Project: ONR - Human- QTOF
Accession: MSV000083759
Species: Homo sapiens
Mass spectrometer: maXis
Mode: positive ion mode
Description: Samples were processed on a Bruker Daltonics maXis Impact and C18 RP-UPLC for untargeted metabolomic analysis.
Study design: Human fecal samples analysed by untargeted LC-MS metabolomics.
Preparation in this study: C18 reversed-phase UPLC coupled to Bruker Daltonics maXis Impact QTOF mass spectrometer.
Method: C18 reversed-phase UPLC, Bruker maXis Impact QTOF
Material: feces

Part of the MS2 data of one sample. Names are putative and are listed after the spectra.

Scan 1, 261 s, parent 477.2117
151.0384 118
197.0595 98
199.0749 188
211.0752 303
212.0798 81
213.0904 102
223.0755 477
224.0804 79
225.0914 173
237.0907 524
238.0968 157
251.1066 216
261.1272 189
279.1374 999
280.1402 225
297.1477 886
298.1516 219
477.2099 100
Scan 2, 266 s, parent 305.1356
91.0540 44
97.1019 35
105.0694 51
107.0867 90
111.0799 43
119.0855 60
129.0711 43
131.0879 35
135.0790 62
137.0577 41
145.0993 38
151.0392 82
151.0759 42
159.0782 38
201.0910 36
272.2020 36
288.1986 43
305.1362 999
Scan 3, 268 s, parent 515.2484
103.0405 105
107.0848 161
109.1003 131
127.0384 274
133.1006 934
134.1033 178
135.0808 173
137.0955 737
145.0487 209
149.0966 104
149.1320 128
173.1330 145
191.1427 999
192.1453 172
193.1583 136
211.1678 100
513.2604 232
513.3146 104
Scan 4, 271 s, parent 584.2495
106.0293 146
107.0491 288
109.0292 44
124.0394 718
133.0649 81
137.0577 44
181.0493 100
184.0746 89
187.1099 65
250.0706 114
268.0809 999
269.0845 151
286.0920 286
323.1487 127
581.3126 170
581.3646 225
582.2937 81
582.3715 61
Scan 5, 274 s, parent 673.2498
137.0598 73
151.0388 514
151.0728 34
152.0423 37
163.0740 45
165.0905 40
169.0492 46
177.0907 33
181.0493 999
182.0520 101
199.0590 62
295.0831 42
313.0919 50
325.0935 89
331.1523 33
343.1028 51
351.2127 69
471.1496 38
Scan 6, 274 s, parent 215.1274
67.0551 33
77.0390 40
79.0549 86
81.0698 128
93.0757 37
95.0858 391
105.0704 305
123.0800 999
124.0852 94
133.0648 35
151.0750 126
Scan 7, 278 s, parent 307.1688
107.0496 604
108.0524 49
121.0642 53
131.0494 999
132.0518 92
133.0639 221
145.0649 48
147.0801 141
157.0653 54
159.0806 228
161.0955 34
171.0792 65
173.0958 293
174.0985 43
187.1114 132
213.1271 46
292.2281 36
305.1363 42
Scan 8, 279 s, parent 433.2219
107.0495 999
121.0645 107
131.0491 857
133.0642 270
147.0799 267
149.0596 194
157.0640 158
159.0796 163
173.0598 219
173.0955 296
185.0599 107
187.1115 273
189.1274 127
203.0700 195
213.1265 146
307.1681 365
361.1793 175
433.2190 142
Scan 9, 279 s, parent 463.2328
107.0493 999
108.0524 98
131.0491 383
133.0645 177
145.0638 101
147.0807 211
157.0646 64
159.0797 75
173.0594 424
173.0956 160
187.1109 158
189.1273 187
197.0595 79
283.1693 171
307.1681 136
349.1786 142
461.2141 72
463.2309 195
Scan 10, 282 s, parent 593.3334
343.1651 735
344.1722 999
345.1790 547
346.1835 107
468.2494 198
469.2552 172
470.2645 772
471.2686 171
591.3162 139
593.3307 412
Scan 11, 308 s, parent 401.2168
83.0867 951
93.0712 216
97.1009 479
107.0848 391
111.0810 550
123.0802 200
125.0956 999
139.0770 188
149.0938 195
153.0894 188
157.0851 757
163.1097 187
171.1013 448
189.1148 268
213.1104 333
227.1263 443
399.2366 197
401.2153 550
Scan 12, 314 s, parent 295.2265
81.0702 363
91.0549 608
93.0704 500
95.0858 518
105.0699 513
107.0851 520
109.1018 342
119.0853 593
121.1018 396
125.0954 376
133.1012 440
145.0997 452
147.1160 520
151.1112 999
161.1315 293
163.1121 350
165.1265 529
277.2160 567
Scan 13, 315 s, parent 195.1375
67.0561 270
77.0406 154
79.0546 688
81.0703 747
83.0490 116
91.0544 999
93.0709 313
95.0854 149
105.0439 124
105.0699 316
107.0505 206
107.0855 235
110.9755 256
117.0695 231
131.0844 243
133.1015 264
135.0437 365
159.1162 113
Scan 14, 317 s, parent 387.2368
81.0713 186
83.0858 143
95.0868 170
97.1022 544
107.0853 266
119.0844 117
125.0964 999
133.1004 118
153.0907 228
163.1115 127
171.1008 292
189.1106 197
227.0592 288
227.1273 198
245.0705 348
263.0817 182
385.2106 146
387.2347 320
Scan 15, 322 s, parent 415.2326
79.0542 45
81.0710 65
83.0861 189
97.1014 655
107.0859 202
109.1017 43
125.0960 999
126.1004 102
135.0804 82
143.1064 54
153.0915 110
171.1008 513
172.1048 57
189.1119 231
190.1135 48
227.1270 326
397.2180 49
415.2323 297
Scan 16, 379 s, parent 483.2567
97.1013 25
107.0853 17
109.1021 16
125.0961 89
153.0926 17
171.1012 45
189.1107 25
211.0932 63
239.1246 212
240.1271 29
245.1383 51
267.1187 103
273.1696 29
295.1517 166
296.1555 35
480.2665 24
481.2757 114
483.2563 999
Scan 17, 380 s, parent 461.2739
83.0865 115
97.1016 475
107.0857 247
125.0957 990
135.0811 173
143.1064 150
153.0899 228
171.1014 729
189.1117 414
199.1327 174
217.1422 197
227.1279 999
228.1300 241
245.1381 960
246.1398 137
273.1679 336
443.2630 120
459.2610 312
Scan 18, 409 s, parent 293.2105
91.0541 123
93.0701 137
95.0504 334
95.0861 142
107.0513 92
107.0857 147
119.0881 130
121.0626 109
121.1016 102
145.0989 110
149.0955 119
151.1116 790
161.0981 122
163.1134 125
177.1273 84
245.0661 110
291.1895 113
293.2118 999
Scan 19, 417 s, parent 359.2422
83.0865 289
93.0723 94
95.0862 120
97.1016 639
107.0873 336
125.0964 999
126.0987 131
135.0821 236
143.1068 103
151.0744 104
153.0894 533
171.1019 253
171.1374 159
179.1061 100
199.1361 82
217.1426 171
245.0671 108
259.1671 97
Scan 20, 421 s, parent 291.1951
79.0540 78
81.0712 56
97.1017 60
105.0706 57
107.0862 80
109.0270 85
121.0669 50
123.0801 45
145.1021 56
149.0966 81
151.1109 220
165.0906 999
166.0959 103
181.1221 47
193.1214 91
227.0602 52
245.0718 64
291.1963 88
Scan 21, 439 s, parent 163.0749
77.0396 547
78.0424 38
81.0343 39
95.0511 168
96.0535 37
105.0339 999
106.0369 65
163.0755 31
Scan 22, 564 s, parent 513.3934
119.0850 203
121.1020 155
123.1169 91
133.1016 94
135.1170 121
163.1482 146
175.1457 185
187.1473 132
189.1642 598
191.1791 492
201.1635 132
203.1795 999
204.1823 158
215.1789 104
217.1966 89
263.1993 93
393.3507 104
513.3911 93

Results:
1 (477.2117): Ion C25H33O9+, likely [M+H]+ of C25H32O9; structure open.
Annotated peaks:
m/z 151.0384 C8H7O3+
m/z 197.0595 C13H9O2+
m/z 199.0749 C13H11O2+
m/z 211.0752 C14H11O2+
m/z 213.0904 C14H13O2+
m/z 223.0755 C15H11O2+
m/z 225.0914 C15H13O2+
m/z 237.0907 C16H13O2+
m/z 251.1066 C17H15O2+
m/z 261.1272 C19H17O+
m/z 279.1374 C19H19O2+
m/z 297.1477 C19H21O3+
m/z 477.2099 C25H33O9+ precursor
2 (305.1356): Ion C15H22NaO5+, likely [M+Na]+ of C15H22O5; structure open.
Annotated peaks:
m/z 91.0540 C7H7+
m/z 97.1019 C7H13+
m/z 105.0694 C8H9+
m/z 107.0867 C8H11+
m/z 111.0799 C7H11O+
m/z 119.0855 C9H11+
m/z 129.0711 C10H9+
m/z 135.0790 C7H12NaO+
m/z 137.0577 C6H10NaO2+
m/z 151.0392 C8H7O3+
m/z 151.0759 C9H11O2+
m/z 159.0782 C9H12NaO+
m/z 201.0910 C13H13O2+
m/z 305.1362 C15H22NaO5+ precursor
Structure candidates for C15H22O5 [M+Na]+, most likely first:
artemisinin, CC1CCC2C(C)C(=O)OC3OC4(C)CCC1C32OO4 0.16
COC(=O)CC(C)C1(C)C(=O)CCC2(C)C(=O)OCC21 0.05
methyl 7-[5-(2-methoxy-2-oxoethyl)furan-2-yl]heptanoate, COC(=O)CCCCCCc1ccc(CC(=O)OC)o1 0.04
Scirpentriol, CC1=CC2OC3C(O)C(O)C(C)(C2(CO)CC1)C31CO1 0.03
something else 0.72
3 (515.2484): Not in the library, but it fragments like a known compound (CC1=C(C=CC(C)OC2OC(CO)C(O)C(O)C2OC2OCC(O)(CO)C2O)C(C)(C)CC(=O)C1) offset by +12.0000 = +C. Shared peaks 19, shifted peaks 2. Formula C25H38O11, [M+H]+. The scaffold is a hypothesis.
Annotated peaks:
m/z 107.0848 C8H11+
m/z 109.1003 C8H13+
m/z 133.1006 C10H13+
m/z 135.0808 C9H11O+
m/z 137.0955 C9H13O+
m/z 145.0487 C6H9O4+
m/z 149.0966 C10H13O+
m/z 149.1320 C11H17+
m/z 173.1330 C13H17+
m/z 191.1427 C13H19O+
4 (584.2495): Ion C31H38NO10+, likely [M+H]+ of C31H37NO10; structure open.
Annotated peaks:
m/z 106.0293 C6H4NO+
m/z 107.0491 C7H7O+
m/z 109.0292 C6H5O2+
m/z 124.0394 C6H6NO2+
m/z 133.0649 C9H9O+
m/z 181.0493 C9H9O4+
m/z 184.0746 C12H10NO+
m/z 250.0706 C12H12NO5+
m/z 268.0809 C12H14NO6+
m/z 286.0920 C12H16NO7+
m/z 323.1487 C17H23O6+
Structure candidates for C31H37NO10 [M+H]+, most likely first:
O=C(OCC1OC(OC(CCc2ccc(O)cc2)CC(O)CCc2ccc(O)cc2)C(O)C(O)C1O)c1cccnc1 (in silico) 0.20
something else 0.80
5 (673.2498): Ion C34H41O14+, likely [M+H]+ of C34H40O14; structure open.
Annotated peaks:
m/z 137.0598 C8H9O2+
m/z 151.0388 C8H7O3+
m/z 169.0492 C8H9O4+
m/z 181.0493 C9H9O4+
m/z 199.0590 C9H11O5+
m/z 295.0831 C14H15O7+
m/z 313.0919 C14H17O8+
m/z 325.0935 C15H17O8+
m/z 343.1028 C15H19O9+
m/z 351.2127 C27H27+
6 (215.1274): Ion C11H19O4+, likely [M+H]+ of C11H18O4; structure open.
Annotated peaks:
m/z 79.0549 C6H7+
m/z 81.0698 C6H9+
m/z 95.0858 C7H11+
m/z 105.0704 C8H9+
m/z 123.0800 C8H11O+ (C3H8O3 lost)
m/z 151.0750 C9H11O2+ (C2H8O2 lost)
7 (307.1688): The ion is C21H23O2+.
Annotated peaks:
m/z 107.0496 C7H7O+
m/z 121.0642 C8H9O+
m/z 131.0494 C9H7O+
m/z 133.0639 C9H9O+
m/z 145.0649 C10H9O+
m/z 147.0801 C10H11O+
m/z 157.0653 C11H9O+
m/z 159.0806 C11H11O+
m/z 171.0792 C12H11O+
m/z 173.0958 C12H13O+
m/z 187.1114 C13H15O+
m/z 213.1271 C15H17O+ (C6H6O lost)
8 (433.2219): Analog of 2-[1,7-bis(4-hydroxyphenyl)heptan-3-yloxy]-6-(hydroxymethyl)oxane-3,4,5-triol (OCC1OC(OC(CCCCc2ccc(O)cc2)CCc2ccc(O)cc2)C(O)C(O)C1O); mass difference -30.0106, -CH2O. (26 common, 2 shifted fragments) Likely C24H32O7, observed as [M+H]+. The scaffold is a hypothesis.
Annotated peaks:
m/z 107.0495 C7H7O+
m/z 121.0645 C8H9O+
m/z 131.0491 C9H7O+
m/z 133.0642 C9H9O+
m/z 147.0799 C10H11O+
m/z 149.0596 C9H9O2+
m/z 157.0640 C11H9O+
m/z 159.0796 C11H11O+
m/z 173.0598 C11H9O2+
m/z 173.0955 C12H13O+
m/z 185.0599 C12H9O2+
m/z 187.1115 C13H15O+
m/z 189.1274 C13H17O+
m/z 203.0700 C12H11O3+
m/z 213.1265 C15H17O+
m/z 307.1681 C21H23O2+
m/z 433.2190 C24H33O7+ precursor
9 (463.2328): Neutral formula C25H34O8 ([M+H]+); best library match 2-[1,7-bis(4-hydroxyphenyl)heptan-3-yloxy]-6-(hydroxymethyl)oxane-3,4,5-triol, SMILES OCC1OC(OC(CCCCc2ccc(O)cc2)CCc2ccc(O)cc2)C(O)C(O)C1O. Stereochemistry is not determined. Class: Phenylpropanoids and polyketides > Diarylheptanoids.
Annotated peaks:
m/z 107.0493 C7H7O+
m/z 131.0491 C9H7O+
m/z 133.0645 C9H9O+
m/z 145.0638 C10H9O+
m/z 147.0807 C10H11O+
m/z 157.0646 C11H9O+
m/z 159.0797 C11H11O+
m/z 173.0594 C11H9O2+
m/z 173.0956 C12H13O+
m/z 187.1109 C13H15O+
m/z 189.1273 C13H17O+
m/z 197.0595 C13H9O2+
m/z 283.1693 C19H23O2+
m/z 349.1786 C23H25O3+
m/z 463.2309 C25H35O8+ precursor
10 (593.3334): Ion C33H45N4O6+, likely [M+H]+ of C33H44N4O6; structure open. Class: Tetrapyrroles and derivatives.
Annotated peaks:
m/z 343.1651 C19H23N2O4+
m/z 344.1722 C19H24N2O4+•
m/z 468.2494 C26H34N3O5+
m/z 469.2552 C28H37O6+
m/z 470.2645 C26H36N3O5+
m/z 593.3307 C33H45N4O6+ precursor
Structure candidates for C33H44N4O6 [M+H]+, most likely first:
Urobilinogen, CCC1=C(C)C(Cc2[nH]c(Cc3[nH]c(CC4NC(=O)C(C)=C4CC)c(C)c3CCC(=O)O)c(CCC(=O)O)c2C)NC1=O 0.49
CCC1=C(C)C(Cc2[nH]c(Cc3[nH]c(CC4NC(=O)C(CC)=C4C)c(C)c3CCC(=O)O)c(CCC(=O)O)c2C)NC1=O 0.03
CCC=C(C)C(Cc1[nH]c(C=C2N=C(CC3NC(=O)C(C)=C3CC)C(C)=C2CCC(=O)O)c(CCC(=O)O)c1C)NC=O 0.03
something else 0.45
11 (401.2168): The ion is C20H33O8+.
Annotated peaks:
m/z 83.0867 C6H11+
m/z 97.1009 C7H13+
m/z 107.0848 C8H11+
m/z 111.0810 C7H11O+
m/z 123.0802 C8H11O+
m/z 157.0851 C8H13O3+
m/z 171.1013 C9H15O3+
m/z 213.1104 C11H17O4+
m/z 227.1263 C12H19O4+
m/z 401.2153 C20H33O8+ precursor
12 (295.2265): The ion is C18H31O3+.
Annotated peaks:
m/z 81.0702 C6H9+
m/z 91.0549 C7H7+
m/z 93.0704 C7H9+
m/z 95.0858 C7H11+
m/z 105.0699 C8H9+
m/z 107.0851 C8H11+
m/z 109.1018 C8H13+
m/z 119.0853 C9H11+
m/z 121.1018 C9H13+
m/z 133.1012 C10H13+
m/z 147.1160 C11H15+
m/z 151.1112 C10H15O+
m/z 161.1315 C12H17+
m/z 163.1121 C11H15O+
m/z 165.1265 C11H17O+
m/z 277.2160 C18H29O2+ (H2O lost)
13 (195.1375): The ion is C12H19O2+.
Annotated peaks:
m/z 79.0546 C6H7+
m/z 81.0703 C6H9+
m/z 83.0490 C5H7O+
m/z 91.0544 C7H7+
m/z 93.0709 C7H9+
m/z 95.0854 C7H11+
m/z 105.0699 C8H9+ (C4H10O2 lost)
m/z 107.0855 C8H11+ (C4H8O2 lost)
m/z 117.0695 C9H9+ (C3H10O2 lost)
m/z 131.0844 C10H11+ (C2H8O2 lost)
m/z 133.1015 C10H13+ (C2H6O2 lost)
m/z 159.1162 C12H15+ (2 H2O lost)
14 (387.2368): The ion is C20H35O7+.
Annotated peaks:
m/z 83.0858 C6H11+
m/z 95.0868 C7H11+
m/z 97.1022 C7H13+
m/z 107.0853 C8H11+
m/z 119.0844 C9H11+
m/z 133.1004 C10H13+
m/z 153.0907 C9H13O2+
m/z 163.1115 C11H15O+
m/z 171.1008 C9H15O3+
m/z 189.1106 C9H17O4+
m/z 227.1273 C12H19O4+
m/z 387.2347 C20H35O7+ precursor
15 (415.2326): The ion is C21H35O8+.
Annotated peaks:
m/z 79.0542 C6H7+
m/z 81.0710 C6H9+
m/z 83.0861 C6H11+
m/z 97.1014 C7H13+
m/z 107.0859 C8H11+
m/z 109.1017 C8H13+
m/z 135.0804 C9H11O+
m/z 143.1064 C8H15O2+
m/z 153.0915 C9H13O2+
m/z 171.1008 C9H15O3+
m/z 189.1119 C9H17O4+
m/z 227.1270 C12H19O4+
m/z 415.2323 C21H35O8+ precursor
16 (483.2567): Ion C23H40NaO9+, likely [M+Na]+ of C23H40O9; structure open. Class: Glycerolipids.
Annotated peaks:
m/z 97.1013 C7H13+
m/z 107.0853 C8H11+
m/z 109.1021 C8H13+
m/z 171.1012 C9H15O3+
m/z 189.1107 C9H17O4+
m/z 211.0932 C9H16NaO4+
m/z 239.1246 C11H20NaO4+
m/z 245.1383 C12H21O5+
m/z 267.1187 C12H20NaO5+
m/z 273.1696 C14H25O5+
m/z 483.2563 C23H40NaO9+ precursor
17 (461.2739): Ion C23H41O9+, likely [M+H]+ of C23H40O9; structure open. Class: Glycerolipids.
Annotated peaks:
m/z 83.0865 C6H11+
m/z 97.1016 C7H13+
m/z 107.0857 C8H11+
m/z 135.0811 C9H11O+
m/z 143.1064 C8H15O2+
m/z 153.0899 C9H13O2+
m/z 171.1014 C9H15O3+
m/z 189.1117 C9H17O4+
m/z 199.1327 C11H19O3+
m/z 217.1422 C11H21O4+
m/z 227.1279 C12H19O4+
m/z 245.1381 C12H21O5+
m/z 273.1679 C14H25O5+
m/z 443.2630 C23H39O8+ (H2O lost)
18 (293.2105): The ion is C18H29O3+.
Annotated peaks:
m/z 91.0541 C7H7+
m/z 93.0701 C7H9+
m/z 95.0504 C6H7O+
m/z 95.0861 C7H11+
m/z 107.0857 C8H11+
m/z 121.1016 C9H13+
m/z 149.0955 C10H13O+
m/z 151.1116 C10H15O+
m/z 177.1273 C12H17O+
m/z 293.2118 C18H29O3+ precursor
19 (359.2422): Ion C19H35O6+, likely [M+H]+ of C19H34O6; structure open. Class: Fatty Acyls.
Annotated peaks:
m/z 83.0865 C6H11+
m/z 95.0862 C7H11+
m/z 97.1016 C7H13+
m/z 143.1068 C8H15O2+
m/z 151.0744 C9H11O2+
m/z 171.1019 C9H15O3+
m/z 171.1374 C10H19O2+
m/z 179.1061 C11H15O2+
m/z 217.1426 C11H21O4+
Structure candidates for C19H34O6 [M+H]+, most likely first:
CCOC(=O)CCCCCCCC(=O)OCCCCCCCC(=O)O (in silico) 0.15
CCOC(=O)CCCCCCCOC(=O)CCCCCCCC(=O)O (in silico) 0.04
something else 0.81
20 (291.1951): The ion is C18H27O3+.
Annotated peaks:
m/z 79.0540 C6H7+
m/z 97.1017 C7H13+
m/z 105.0706 C8H9+
m/z 107.0862 C8H11+
m/z 123.0801 C8H11O+
m/z 145.1021 C11H13+
m/z 149.0966 C10H13O+
m/z 151.1109 C10H15O+
m/z 165.0906 C10H13O2+
m/z 181.1221 C11H17O2+
m/z 193.1214 C12H17O2+ (C6H10O lost)
m/z 291.1963 C18H27O3+ precursor
21 (163.0749): The ion is C10H11O2+.
Annotated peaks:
m/z 77.0396 C6H5+ (C4H6O2 lost)
m/z 105.0339 C7H5O+ (C3H6O lost)
m/z 163.0755 C10H11O2+ precursor
Structure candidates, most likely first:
Benzoylacetone, CC(=O)CC(=O)c1ccccc1 as [M+H]+ 0.30
2-hydroxypropyl benzoate, CC(O)COC(=O)c1ccccc1 as [M+H-H2O]+ 0.05
Allyl benzoate, C=CCOC(=O)c1ccccc1 as [M+H]+ 0.04
something else 0.61
22 (513.3934): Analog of Oleanolic acid 3-acetate (CC(=O)OC1CCC2(C)C(CCC3(C)C2CC=C2C4CC(C)(C)CCC4(C(=O)O)CCC23C)C1(C)C); mass difference +14.0157, +CH2. 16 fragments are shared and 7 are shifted. Ion C33H53O4+, neutral C33H52O4. The formula is firmer than the structure.
Annotated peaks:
m/z 119.0850 C9H11+
m/z 121.1020 C9H13+
m/z 123.1169 C9H15+
m/z 133.1016 C10H13+
m/z 135.1170 C10H15+
m/z 163.1482 C12H19+
m/z 189.1642 C14H21+
m/z 191.1791 C14H23+
m/z 201.1635 C15H21+
m/z 203.1795 C15H23+
m/z 215.1789 C16H23+
m/z 217.1966 C16H25+
m/z 263.1993 C17H27O2+
m/z 393.3507 C29H45+
m/z 513.3911 C33H53O4+ precursor
